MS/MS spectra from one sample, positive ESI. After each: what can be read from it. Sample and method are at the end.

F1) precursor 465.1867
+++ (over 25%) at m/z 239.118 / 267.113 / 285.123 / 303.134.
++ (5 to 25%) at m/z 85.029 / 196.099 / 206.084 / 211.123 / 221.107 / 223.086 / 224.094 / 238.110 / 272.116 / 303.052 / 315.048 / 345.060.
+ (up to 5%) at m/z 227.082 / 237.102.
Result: Likely formula C22H28N2O9 ([M+H]+, ion C22H29N2O9+). (p = 0.92). Collision energy 27.5.
Assigned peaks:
- m/z 85.029 C4H5O2+
- m/z 196.099 C13H12N2+•
- m/z 206.084 C14H10N2+•
- m/z 211.123 C14H15N2+
- m/z 221.107 C15H13N2+
- m/z 223.086 C14H11N2O+
- m/z 227.082 C13H11N2O2+
- m/z 237.102 C15H13N2O+
- m/z 239.118 C15H15N2O+
- m/z 267.113 C16H15N2O2+ (loss of C6H14O7)
- m/z 285.123 C16H17N2O3+ (loss of C6H12O6)
- m/z 303.134 C16H19N2O4+ (loss of C6H10O5)

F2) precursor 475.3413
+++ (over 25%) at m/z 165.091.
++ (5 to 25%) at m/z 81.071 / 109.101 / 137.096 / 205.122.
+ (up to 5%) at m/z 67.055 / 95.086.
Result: Ion formula C29H47O5+; adduct and structure open. Likely class: Prenol lipids. (p = 0.99). Collision energy 27.5.
Assigned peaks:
- m/z 67.055 C5H7+
- m/z 81.071 C6H9+
- m/z 95.086 C7H11+
- m/z 109.101 C8H13+
- m/z 137.096 C9H13O+
- m/z 165.091 C10H13O2+
- m/z 205.122 C13H17O2+

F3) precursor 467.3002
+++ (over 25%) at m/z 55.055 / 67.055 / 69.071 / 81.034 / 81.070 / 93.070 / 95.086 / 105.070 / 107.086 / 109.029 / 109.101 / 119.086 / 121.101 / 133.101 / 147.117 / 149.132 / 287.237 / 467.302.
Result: Formula only (level 4): ion C26H43O7+; adduct uncertain. Collision energy 27.5.
Assigned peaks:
- m/z 55.055 C4H7+
- m/z 67.055 C5H7+
- m/z 69.071 C5H9+
- m/z 81.034 C5H5O+
- m/z 81.070 C6H9+
- m/z 93.070 C7H9+
- m/z 95.086 C7H11+
- m/z 105.070 C8H9+
- m/z 107.086 C8H11+
- m/z 109.029 C6H5O2+
- m/z 109.101 C8H13+
- m/z 119.086 C9H11+
- m/z 121.101 C9H13+
- m/z 133.101 C10H13+
- m/z 147.117 C11H15+
- m/z 149.132 C11H17+
- m/z 287.237 C20H31O+ (loss of C6H12O6)
- m/z 467.302 precursor

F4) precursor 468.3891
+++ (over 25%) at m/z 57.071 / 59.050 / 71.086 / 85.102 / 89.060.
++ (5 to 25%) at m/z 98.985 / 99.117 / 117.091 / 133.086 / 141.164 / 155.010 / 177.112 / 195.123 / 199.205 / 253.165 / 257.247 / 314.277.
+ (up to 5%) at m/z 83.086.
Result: Likely formula C24H50O7 ([M+NH4]+, ion C24H54NO7+). (p = 0.94). Collision energy 27.5.
Assigned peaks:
- m/z 57.071 C4H9+
- m/z 59.050 C3H7O+
- m/z 71.086 C5H11+
- m/z 83.086 C6H11+
- m/z 85.102 C6H13+
- m/z 99.117 C7H15+
- m/z 117.091 C6H13O2+
- m/z 141.164 C10H21+
- m/z 195.123 C8H19O5+
- m/z 199.205 C13H27O+
- m/z 253.165 C11H25O6+
- m/z 257.247 C16H33O2+
Candidates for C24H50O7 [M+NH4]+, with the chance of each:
- CCCCCCCCCCOCC(C)OCC(C)OCCOCCOCCOCCO (in silico), p=0.17
- none of these, p=0.83

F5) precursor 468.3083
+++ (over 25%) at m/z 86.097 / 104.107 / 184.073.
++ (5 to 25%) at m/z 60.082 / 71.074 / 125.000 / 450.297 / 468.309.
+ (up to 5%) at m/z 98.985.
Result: lysophosphatidylcholine; LPC 14:0; C22H46NO7P; [M+H]+. Collision energy 27.5.
Assigned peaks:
- m/z 60.082 C3H10N+
- m/z 86.097 C5H12N+
- m/z 104.107 C5H14NO+
- m/z 125.000 C2H6O4P+
- m/z 184.073 C5H15NO4P+
- m/z 468.309 precursor

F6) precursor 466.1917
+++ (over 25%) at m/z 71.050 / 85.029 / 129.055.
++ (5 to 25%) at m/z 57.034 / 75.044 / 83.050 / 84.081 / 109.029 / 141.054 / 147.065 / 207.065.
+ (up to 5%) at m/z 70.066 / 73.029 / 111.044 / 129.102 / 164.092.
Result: Likely formula C19H28O12 ([M+NH4]+, ion C19H32NO12+). (p = 0.99). Collision energy 27.5.
Assigned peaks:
- m/z 57.034 C3H5O+
- m/z 71.050 C4H7O+
- m/z 73.029 C3H5O2+
- m/z 75.044 C3H7O2+
- m/z 83.050 C5H7O+
- m/z 85.029 C4H5O2+
- m/z 109.029 C6H5O2+
- m/z 129.055 C6H9O3+
- m/z 141.054 C7H9O3+
- m/z 147.065 C6H11O4+
- m/z 164.092 C6H14NO4+
- m/z 207.065 C11H11O4+

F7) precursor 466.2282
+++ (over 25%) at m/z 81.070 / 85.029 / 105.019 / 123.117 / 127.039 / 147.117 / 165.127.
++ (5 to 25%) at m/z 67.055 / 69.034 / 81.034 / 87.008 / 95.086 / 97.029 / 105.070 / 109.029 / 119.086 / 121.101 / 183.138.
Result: Likely formula C20H32O11 ([M+NH4]+, ion C20H36NO11+). (p = 0.98). Collision energy 27.5.
Assigned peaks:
- m/z 67.055 C5H7+
- m/z 69.034 C4H5O+
- m/z 81.034 C5H5O+
- m/z 81.070 C6H9+
- m/z 85.029 C4H5O2+
- m/z 87.008 C3H3O3+
- m/z 95.086 C7H11+
- m/z 97.029 C5H5O2+
- m/z 105.019 C3H5O4+
- m/z 105.070 C8H9+
- m/z 109.029 C6H5O2+
- m/z 119.086 C9H11+
- m/z 121.101 C9H13+
- m/z 123.117 C9H15+
- m/z 127.039 C6H7O3+
- m/z 147.117 C11H15+
- m/z 165.127 C11H17O+
- m/z 183.138 C11H19O2+

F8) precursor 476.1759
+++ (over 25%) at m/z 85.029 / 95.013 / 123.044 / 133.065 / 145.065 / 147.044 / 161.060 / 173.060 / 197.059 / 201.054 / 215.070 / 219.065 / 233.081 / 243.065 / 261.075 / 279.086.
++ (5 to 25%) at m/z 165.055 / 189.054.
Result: Likely formula C20H26O12 ([M+NH4]+, ion C20H30NO12+). (p = 0.98). Collision energy 27.5.
Assigned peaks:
- m/z 85.029 C4H5O2+
- m/z 95.013 C5H3O2+
- m/z 123.044 C7H7O2+
- m/z 133.065 C9H9O+
- m/z 145.065 C10H9O+
- m/z 147.044 C9H7O2+
- m/z 161.060 C10H9O2+
- m/z 165.055 C9H9O3+
- m/z 173.060 C11H9O2+
- m/z 189.054 C11H9O3+
- m/z 197.059 C13H9O2+
- m/z 201.054 C12H9O3+
- m/z 215.070 C13H11O3+
- m/z 219.065 C12H11O4+
- m/z 233.081 C13H13O4+
- m/z 243.065 C14H11O4+
- m/z 261.075 C14H13O5+
- m/z 279.086 C14H15O6+ (loss of C6H15NO6)

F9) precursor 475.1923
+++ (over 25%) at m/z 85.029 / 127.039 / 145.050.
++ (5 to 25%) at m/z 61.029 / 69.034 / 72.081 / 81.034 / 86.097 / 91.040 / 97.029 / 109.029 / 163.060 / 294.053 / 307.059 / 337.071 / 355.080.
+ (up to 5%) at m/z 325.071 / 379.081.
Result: C20H27NO11, [M+NH4]+: amygdalin or an isomer (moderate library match). N#CC(OC1OC(COC2OC(CO)C(O)C(O)C2O)C(O)C(O)C1O)c1ccccc1. Collision energy 27.5.
Assigned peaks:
- m/z 61.029 C2H5O2+
- m/z 69.034 C4H5O+
- m/z 81.034 C5H5O+
- m/z 85.029 C4H5O2+
- m/z 91.040 C3H7O3+
- m/z 97.029 C5H5O2+
- m/z 109.029 C6H5O2+
- m/z 127.039 C6H7O3+
- m/z 145.050 C6H9O4+
- m/z 163.060 C6H11O5+

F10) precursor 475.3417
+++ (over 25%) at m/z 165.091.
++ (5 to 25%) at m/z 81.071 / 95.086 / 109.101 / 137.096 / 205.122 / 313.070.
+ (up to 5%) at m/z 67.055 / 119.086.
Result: Ion formula C29H47O5+; adduct and structure open. (p = 0.99). Collision energy 27.5.
Assigned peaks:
- m/z 67.055 C5H7+
- m/z 81.071 C6H9+
- m/z 95.086 C7H11+
- m/z 109.101 C8H13+
- m/z 137.096 C9H13O+
- m/z 165.091 C10H13O2+
- m/z 205.122 C13H17O2+

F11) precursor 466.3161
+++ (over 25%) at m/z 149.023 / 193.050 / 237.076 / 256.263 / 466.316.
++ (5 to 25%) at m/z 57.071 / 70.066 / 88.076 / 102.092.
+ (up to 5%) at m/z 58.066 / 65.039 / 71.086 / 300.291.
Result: The ion is best explained as C26H44NO6+. Collision energy 27.5.
Assigned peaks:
- m/z 57.071 C4H9+
- m/z 70.066 C4H8N+
- m/z 71.086 C5H11+
- m/z 88.076 C4H10NO+
- m/z 102.092 C5H12NO+
- m/z 149.023 C8H5O3+
- m/z 193.050 C10H9O4+
- m/z 237.076 C12H13O5+
- m/z 256.263 C16H34NO+
- m/z 466.316 precursor

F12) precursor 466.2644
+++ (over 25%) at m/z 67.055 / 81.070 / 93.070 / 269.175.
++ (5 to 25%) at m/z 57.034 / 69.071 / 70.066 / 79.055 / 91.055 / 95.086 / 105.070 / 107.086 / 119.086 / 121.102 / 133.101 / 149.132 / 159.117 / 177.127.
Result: Likely formula C21H36O10 ([M+NH4]+, ion C21H40NO10+). (p = 0.96). Collision energy 27.5.
Assigned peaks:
- m/z 57.034 C3H5O+
- m/z 67.055 C5H7+
- m/z 69.071 C5H9+
- m/z 79.055 C6H7+
- m/z 81.070 C6H9+
- m/z 91.055 C7H7+
- m/z 93.070 C7H9+
- m/z 95.086 C7H11+
- m/z 105.070 C8H9+
- m/z 107.086 C8H11+
- m/z 119.086 C9H11+
- m/z 121.102 C9H13+
- m/z 133.101 C10H13+
- m/z 149.132 C11H17+
- m/z 159.117 C12H15+
- m/z 177.127 C12H17O+
- m/z 269.175 C15H25O4+ (loss of C6H15NO6)

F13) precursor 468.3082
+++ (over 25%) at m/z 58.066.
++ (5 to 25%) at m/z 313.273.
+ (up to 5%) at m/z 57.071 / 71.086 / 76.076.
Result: Ion formula C22H47NO7P+; adduct and structure open. (p = 0.97). Collision energy 27.5.
Assigned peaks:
- m/z 57.071 C4H9+
- m/z 58.066 C3H8N+
- m/z 76.076 C3H10NO+

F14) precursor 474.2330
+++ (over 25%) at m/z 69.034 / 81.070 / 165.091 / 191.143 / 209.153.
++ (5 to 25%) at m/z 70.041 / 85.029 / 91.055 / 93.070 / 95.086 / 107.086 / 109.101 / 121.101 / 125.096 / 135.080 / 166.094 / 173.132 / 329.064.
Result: Likely formula C22H32O10 ([M+NH4]+, ion C22H36NO10+). (p = 0.93). Collision energy 27.5.
Assigned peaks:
- m/z 69.034 C4H5O+
- m/z 81.070 C6H9+
- m/z 85.029 C4H5O2+
- m/z 91.055 C7H7+
- m/z 93.070 C7H9+
- m/z 95.086 C7H11+
- m/z 107.086 C8H11+
- m/z 109.101 C8H13+
- m/z 121.101 C9H13+
- m/z 125.096 C8H13O+
- m/z 135.080 C9H11O+
- m/z 165.091 C10H13O2+
- m/z 173.132 C13H17+
- m/z 191.143 C13H19O+
- m/z 209.153 C13H21O2+

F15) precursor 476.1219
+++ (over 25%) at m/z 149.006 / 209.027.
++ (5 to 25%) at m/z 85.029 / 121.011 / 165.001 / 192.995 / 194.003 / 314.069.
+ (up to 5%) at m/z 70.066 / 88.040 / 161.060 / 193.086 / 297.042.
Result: Level 4: C19H26NO11S+. Collision energy 27.5.
Assigned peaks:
- m/z 85.029 C4H5O2+
- m/z 121.011 C7H5S+
- m/z 149.006 C8H5OS+
- m/z 165.001 C8H5O2S+
- m/z 192.995 C9H5O3S+
- m/z 194.003 C9H6O3S+•
- m/z 209.027 C10H9O3S+
- m/z 297.042 C13H13O6S+ (loss of C6H13NO5)

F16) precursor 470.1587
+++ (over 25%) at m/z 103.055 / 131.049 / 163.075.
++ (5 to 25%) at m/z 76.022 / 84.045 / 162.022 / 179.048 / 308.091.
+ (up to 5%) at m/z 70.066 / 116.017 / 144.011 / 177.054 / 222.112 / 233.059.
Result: Likely formula C20H27N3O8S ([M+H]+, ion C20H28N3O8S+). (p = 0.98). Collision energy 27.5.
Assigned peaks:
- m/z 70.066 C4H8N+
- m/z 76.022 C2H6NS+
- m/z 84.045 C4H6NO+
- m/z 103.055 C8H7+
- m/z 116.017 C4H6NOS+
- m/z 131.049 C9H7O+
- m/z 162.022 C5H8NO3S+
- m/z 163.075 C10H11O2+
- m/z 177.054 C10H9O3+
- m/z 179.048 C5H11N2O3S+
- m/z 222.112 C12H16NO3+
- m/z 233.059 C8H13N2O4S+
- m/z 308.091 C10H18N3O6S+ (loss of C10H10O2)
Candidates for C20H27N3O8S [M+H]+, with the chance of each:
- COc1cc(C=CCSCC(NC(=O)CCC(N)C(=O)O)C(=O)NCC(=O)O)ccc1O, p=0.23
- COc1cc(C=CCNC(CCC(=O)NC(CS)C(=O)NCC(=O)O)C(=O)O)ccc1O (in silico), p=0.05
- none of these, p=0.72

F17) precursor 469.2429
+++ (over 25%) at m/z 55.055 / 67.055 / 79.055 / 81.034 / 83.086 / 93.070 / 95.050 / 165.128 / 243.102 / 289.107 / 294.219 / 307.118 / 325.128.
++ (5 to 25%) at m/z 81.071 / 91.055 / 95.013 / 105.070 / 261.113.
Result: Likely formula C24H36O9 ([M+H]+, ion C24H37O9+). (p = 0.83). Collision energy 27.5.
Assigned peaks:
- m/z 55.055 C4H7+
- m/z 67.055 C5H7+
- m/z 79.055 C6H7+
- m/z 81.034 C5H5O+
- m/z 81.071 C6H9+
- m/z 83.086 C6H11+
- m/z 91.055 C7H7+
- m/z 93.070 C7H9+
- m/z 95.013 C5H3O2+
- m/z 95.050 C6H7O+
- m/z 105.070 C8H9+
- m/z 165.128 C11H17O+
- m/z 243.102 C15H15O3+
- m/z 261.113 C15H17O4+
- m/z 294.219 C18H30O3+•
- m/z 307.118 C16H19O6+ (loss of C8H18O3)
- m/z 325.128 C16H21O7+ (loss of C8H16O2)

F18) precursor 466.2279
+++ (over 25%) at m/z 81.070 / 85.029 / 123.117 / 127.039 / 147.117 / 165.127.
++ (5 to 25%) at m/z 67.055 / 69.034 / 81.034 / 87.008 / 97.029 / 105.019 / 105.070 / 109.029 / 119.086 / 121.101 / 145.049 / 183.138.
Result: Likely formula C20H32O11 ([M+NH4]+, ion C20H36NO11+). (p = 0.98). Collision energy 27.5.
Assigned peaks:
- m/z 67.055 C5H7+
- m/z 69.034 C4H5O+
- m/z 81.034 C5H5O+
- m/z 81.070 C6H9+
- m/z 85.029 C4H5O2+
- m/z 87.008 C3H3O3+
- m/z 97.029 C5H5O2+
- m/z 105.019 C3H5O4+
- m/z 105.070 C8H9+
- m/z 109.029 C6H5O2+
- m/z 119.086 C9H11+
- m/z 121.101 C9H13+
- m/z 123.117 C9H15+
- m/z 127.039 C6H7O3+
- m/z 145.049 C6H9O4+
- m/z 147.117 C11H15+
- m/z 165.127 C11H17O+
- m/z 183.138 C11H19O2+

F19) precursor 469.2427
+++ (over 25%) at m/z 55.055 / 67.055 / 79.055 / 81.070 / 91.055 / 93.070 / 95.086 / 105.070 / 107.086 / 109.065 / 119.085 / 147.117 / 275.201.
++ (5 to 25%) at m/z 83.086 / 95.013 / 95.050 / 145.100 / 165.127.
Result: Ion formula C24H37O9+; adduct and structure open. (p = 0.95). Collision energy 27.5.
Assigned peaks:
- m/z 55.055 C4H7+
- m/z 67.055 C5H7+
- m/z 79.055 C6H7+
- m/z 81.070 C6H9+
- m/z 83.086 C6H11+
- m/z 91.055 C7H7+
- m/z 93.070 C7H9+
- m/z 95.013 C5H3O2+
- m/z 95.050 C6H7O+
- m/z 95.086 C7H11+
- m/z 105.070 C8H9+
- m/z 107.086 C8H11+
- m/z 109.065 C7H9O+
- m/z 119.085 C9H11+
- m/z 147.117 C11H15+
- m/z 165.127 C11H17O+
- m/z 275.201 C18H27O2+ (loss of C6H10O7)

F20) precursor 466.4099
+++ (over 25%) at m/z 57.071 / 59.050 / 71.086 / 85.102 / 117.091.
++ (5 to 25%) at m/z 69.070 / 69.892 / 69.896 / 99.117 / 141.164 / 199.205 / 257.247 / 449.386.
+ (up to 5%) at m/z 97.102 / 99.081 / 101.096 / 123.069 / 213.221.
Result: Likely formula C25H52O6 ([M+NH4]+, ion C25H56NO6+). (p = 0.98). Collision energy 27.5.
Assigned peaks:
- m/z 57.071 C4H9+
- m/z 59.050 C3H7O+
- m/z 69.070 C5H9+
- m/z 71.086 C5H11+
- m/z 85.102 C6H13+
- m/z 97.102 C7H13+
- m/z 99.081 C6H11O+
- m/z 99.117 C7H15+
- m/z 101.096 C6H13O+
- m/z 117.091 C6H13O2+
- m/z 141.164 C10H21+
- m/z 213.221 C14H29O+
- m/z 449.386 C25H53O6+ (loss of NH3)
Candidates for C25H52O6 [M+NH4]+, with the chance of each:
- CCCCCCCCCCOC(C)COC(C)COC(C)COC(C)COC(C)CO, p=0.17
- CCCCCCCCCCOCC(C)OCC(C)OCC(C)OCC(C)OCC(C)O (in silico), p=0.16
- none of these, p=0.67

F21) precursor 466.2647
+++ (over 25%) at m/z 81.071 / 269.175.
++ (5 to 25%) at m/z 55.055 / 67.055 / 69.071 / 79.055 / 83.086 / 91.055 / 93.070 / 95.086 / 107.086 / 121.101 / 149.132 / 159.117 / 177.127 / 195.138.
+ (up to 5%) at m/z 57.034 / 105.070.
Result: Likely formula C21H36O10 ([M+NH4]+, ion C21H40NO10+). (p = 0.98). Collision energy 27.5.
Assigned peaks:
- m/z 55.055 C4H7+
- m/z 57.034 C3H5O+
- m/z 67.055 C5H7+
- m/z 69.071 C5H9+
- m/z 79.055 C6H7+
- m/z 81.071 C6H9+
- m/z 83.086 C6H11+
- m/z 91.055 C7H7+
- m/z 93.070 C7H9+
- m/z 95.086 C7H11+
- m/z 105.070 C8H9+
- m/z 107.086 C8H11+
- m/z 121.101 C9H13+
- m/z 149.132 C11H17+
- m/z 159.117 C12H15+
- m/z 177.127 C12H17O+
- m/z 195.138 C12H19O2+
- m/z 269.175 C15H25O4+ (loss of C6H15NO6)

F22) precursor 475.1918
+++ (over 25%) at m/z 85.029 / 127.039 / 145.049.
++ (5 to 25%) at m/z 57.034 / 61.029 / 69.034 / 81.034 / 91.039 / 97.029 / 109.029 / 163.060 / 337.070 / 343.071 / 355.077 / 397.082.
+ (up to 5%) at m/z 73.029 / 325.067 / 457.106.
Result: [M+NH4]+, C20H27NO11, OCC1OC(OCC2OC(OC(C#N)c3ccccc3)C(O)C(O)C2O)C(O)C(O)C1O, amygdalin [level 2] Regioisomers cannot be ruled out by MS2. Collision energy 27.5.
Assigned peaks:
- m/z 57.034 C3H5O+
- m/z 61.029 C2H5O2+
- m/z 69.034 C4H5O+
- m/z 73.029 C3H5O2+
- m/z 81.034 C5H5O+
- m/z 85.029 C4H5O2+
- m/z 91.039 C3H7O3+
- m/z 97.029 C5H5O2+
- m/z 109.029 C6H5O2+
- m/z 127.039 C6H7O3+
- m/z 145.049 C6H9O4+
- m/z 163.060 C6H11O5+

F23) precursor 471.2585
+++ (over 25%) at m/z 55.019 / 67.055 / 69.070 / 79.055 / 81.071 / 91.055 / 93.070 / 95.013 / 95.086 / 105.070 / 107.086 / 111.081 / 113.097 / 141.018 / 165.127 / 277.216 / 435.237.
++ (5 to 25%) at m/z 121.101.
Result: Ion formula C24H39O9+; adduct and structure open. (p = 0.93). Collision energy 27.5.
Assigned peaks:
- m/z 55.019 C3H3O+
- m/z 67.055 C5H7+
- m/z 69.070 C5H9+
- m/z 79.055 C6H7+
- m/z 81.071 C6H9+
- m/z 91.055 C7H7+
- m/z 93.070 C7H9+
- m/z 95.013 C5H3O2+
- m/z 95.086 C7H11+
- m/z 105.070 C8H9+
- m/z 107.086 C8H11+
- m/z 111.081 C7H11O+
- m/z 113.097 C7H13O+
- m/z 121.101 C9H13+
- m/z 141.018 C6H5O4+
- m/z 165.127 C11H17O+
- m/z 277.216 C18H29O2+ (loss of C6H10O7)
- m/z 435.237 C24H35O7+ (loss of 2 H2O)

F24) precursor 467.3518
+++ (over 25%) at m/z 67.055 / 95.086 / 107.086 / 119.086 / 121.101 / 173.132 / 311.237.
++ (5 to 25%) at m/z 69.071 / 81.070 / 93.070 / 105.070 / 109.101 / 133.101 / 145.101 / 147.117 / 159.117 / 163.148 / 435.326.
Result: Ion formula C31H47O3+; adduct and structure open. (p = 0.99). Collision energy 27.5.
Assigned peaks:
- m/z 67.055 C5H7+
- m/z 69.071 C5H9+
- m/z 81.070 C6H9+
- m/z 93.070 C7H9+
- m/z 95.086 C7H11+
- m/z 105.070 C8H9+
- m/z 107.086 C8H11+
- m/z 109.101 C8H13+
- m/z 119.086 C9H11+
- m/z 121.101 C9H13+
- m/z 133.101 C10H13+
- m/z 145.101 C11H13+
- m/z 147.117 C11H15+
- m/z 159.117 C12H15+
- m/z 163.148 C12H19+
- m/z 173.132 C13H17+
- m/z 311.237 C22H31O+ (loss of C9H16O2)
- m/z 435.326 C30H43O2+ (loss of CH4O)

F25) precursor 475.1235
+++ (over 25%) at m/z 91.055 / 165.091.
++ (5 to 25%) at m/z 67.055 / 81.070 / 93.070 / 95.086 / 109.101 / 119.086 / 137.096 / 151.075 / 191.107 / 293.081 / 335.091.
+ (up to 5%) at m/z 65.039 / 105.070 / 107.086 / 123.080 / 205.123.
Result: Level 4: C23H22O11 | [M+H]+. Collision energy 27.5.
Assigned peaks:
- m/z 65.039 C5H5+
- m/z 67.055 C5H7+
- m/z 81.070 C6H9+
- m/z 91.055 C7H7+
- m/z 93.070 C7H9+
- m/z 95.086 C7H11+
- m/z 105.070 C8H9+
- m/z 107.086 C8H11+
- m/z 109.101 C8H13+
- m/z 119.086 C9H11+
- m/z 123.080 C8H11O+
- m/z 137.096 C9H13O+
- m/z 151.075 C9H11O2+
- m/z 165.091 C10H13O2+
- m/z 191.107 C12H15O2+
- m/z 205.123 C13H17O2+
- m/z 293.081 C18H13O4+ (loss of C5H10O7)

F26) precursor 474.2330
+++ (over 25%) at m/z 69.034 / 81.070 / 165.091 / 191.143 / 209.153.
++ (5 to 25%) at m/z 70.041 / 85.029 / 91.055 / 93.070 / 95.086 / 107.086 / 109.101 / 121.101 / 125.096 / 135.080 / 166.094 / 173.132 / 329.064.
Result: Likely formula C22H32O10 ([M+NH4]+, ion C22H36NO10+). (p = 0.93). Collision energy 27.5.
Assigned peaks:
- m/z 69.034 C4H5O+
- m/z 81.070 C6H9+
- m/z 85.029 C4H5O2+
- m/z 91.055 C7H7+
- m/z 93.070 C7H9+
- m/z 95.086 C7H11+
- m/z 107.086 C8H11+
- m/z 109.101 C8H13+
- m/z 121.101 C9H13+
- m/z 125.096 C8H13O+
- m/z 135.080 C9H11O+
- m/z 165.091 C10H13O2+
- m/z 173.132 C13H17+
- m/z 191.143 C13H19O+
- m/z 209.153 C13H21O2+

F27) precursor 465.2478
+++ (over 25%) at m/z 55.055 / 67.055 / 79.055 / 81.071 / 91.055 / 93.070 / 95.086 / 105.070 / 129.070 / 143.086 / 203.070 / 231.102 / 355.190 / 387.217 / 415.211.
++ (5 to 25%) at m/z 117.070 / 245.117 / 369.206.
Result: Ion formula C25H37O8+; adduct and structure open. (p = 1.00). Collision energy 27.5.
Assigned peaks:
- m/z 55.055 C4H7+
- m/z 67.055 C5H7+
- m/z 79.055 C6H7+
- m/z 81.071 C6H9+
- m/z 91.055 C7H7+
- m/z 93.070 C7H9+
- m/z 95.086 C7H11+
- m/z 105.070 C8H9+
- m/z 117.070 C9H9+
- m/z 129.070 C10H9+
- m/z 143.086 C11H11+
- m/z 203.070 C12H11O3+
- m/z 231.102 C14H15O3+
- m/z 245.117 C15H17O3+
- m/z 355.190 C22H27O4+ (loss of C3H10O4)
- m/z 387.217 C23H31O5+ (loss of C2H6O3)

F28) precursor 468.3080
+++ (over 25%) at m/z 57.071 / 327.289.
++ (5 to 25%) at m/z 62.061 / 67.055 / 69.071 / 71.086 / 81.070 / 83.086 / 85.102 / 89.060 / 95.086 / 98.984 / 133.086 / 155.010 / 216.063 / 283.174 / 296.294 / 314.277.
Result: LPE 17:0, C22H46NO7P, [M+H]+; lysophosphatidylethanolamine by its class-specific fragments. The spectrum gives chain length, not branching or attachment site. Collision energy 27.5.
Assigned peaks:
- m/z 57.071 C4H9+
- m/z 62.061 C2H8NO+
- m/z 67.055 C5H7+
- m/z 69.071 C5H9+
- m/z 71.086 C5H11+
- m/z 81.070 C6H9+
- m/z 83.086 C6H11+
- m/z 85.102 C6H13+
- m/z 89.060 C4H9O2+
- m/z 95.086 C7H11+
- m/z 98.984 H4O4P+
- m/z 133.086 C6H13O3+
- m/z 155.010 C3H8O5P+
- m/z 216.063 C5H15NO6P+

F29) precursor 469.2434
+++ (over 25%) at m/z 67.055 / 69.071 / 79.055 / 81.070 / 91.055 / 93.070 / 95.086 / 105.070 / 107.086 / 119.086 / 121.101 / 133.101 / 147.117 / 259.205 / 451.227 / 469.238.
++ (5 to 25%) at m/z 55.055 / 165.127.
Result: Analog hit: FA 18:2;O3 | [M+H-2H2O]+ | delta +176.0321 | +C6H8O6. (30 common, 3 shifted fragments) That gives C24H37O9+. The formula is firmer than the structure. Collision energy 27.5.
Assigned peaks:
- m/z 55.055 C4H7+
- m/z 67.055 C5H7+
- m/z 69.071 C5H9+
- m/z 79.055 C6H7+
- m/z 81.070 C6H9+
- m/z 91.055 C7H7+
- m/z 93.070 C7H9+
- m/z 95.086 C7H11+
- m/z 105.070 C8H9+
- m/z 107.086 C8H11+
- m/z 119.086 C9H11+
- m/z 121.101 C9H13+
- m/z 133.101 C10H13+
- m/z 147.117 C11H15+

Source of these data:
Species named by the depositors: Passiflora edulis
Acquired on: Q Exactive
Study: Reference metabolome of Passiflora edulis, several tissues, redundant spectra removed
